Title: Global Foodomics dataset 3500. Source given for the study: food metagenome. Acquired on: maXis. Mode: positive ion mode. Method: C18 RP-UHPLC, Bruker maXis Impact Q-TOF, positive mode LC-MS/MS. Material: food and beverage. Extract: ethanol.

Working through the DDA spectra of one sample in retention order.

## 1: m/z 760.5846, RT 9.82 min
strong (>30%): 393.2984 184.0738 [C5H15NO4P+]
medium (5-30%): 394.3024
weak (<5%): 760.5880 [precursor] 758.5650 186.0747 185.0763
Result: PC 34:1, C42H82NO8P, [M+H]+; phosphatidylcholine by its class-specific fragments.

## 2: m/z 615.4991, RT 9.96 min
strong (>30%): 615.4982 [precursor] 337.2734 [C21H37O3+] 335.2599
medium (5-30%): 598.4889 597.4875 [C39H65O4+ (H2O lost)] 541.4646 523.4516 [C36H59O2+ (C3H8O3 lost)] 338.2771 336.2627 261.2221 [C18H29O+] 187.1489 [C14H19+] 173.1322 [C13H17+] 163.1485 [C12H19+] 161.1329 [C12H17+] 159.1178 [C12H15+] 149.1326 [C11H17+] 147.1171 [C11H15+] 135.1171 [C10H15+] 133.1010 [C10H13+] 131.0863 [C10H11+] 123.1174 [C9H15+] 121.1014 [C9H13+] 119.0855 [C9H11+] 109.1017 [C8H13+] 107.0852 [C8H11+] 95.0861 [C7H11+] 93.0701 [C7H9+] 81.0708 [C6H9+]
Result: Ion formula probably C39H67O5+.

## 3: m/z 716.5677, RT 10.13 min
strong (>30%): 537.5077 536.5041 [C34H66NO3+ (C6H12O6 lost)]
medium (5-30%): 555.5176 554.5142 [C34H68NO4+ (C6H10O5 lost)] 538.5112 518.4937 [C34H64NO2+ (C6H14O7 lost)] 283.2830 282.2798 [C18H36NO+] 272.2591 [C16H34NO2+] 264.2693 [C18H34N+]
weak (<5%): 556.5217 519.4969 300.2897 273.2632 265.2719 254.2483 252.2702 248.2465 247.2422 149.1324 135.1166 121.1014 109.1021 107.0855 95.0865
Result: C40H78NO9+; most likely C40H77NO9 as [M+H]+. No structure assigned.
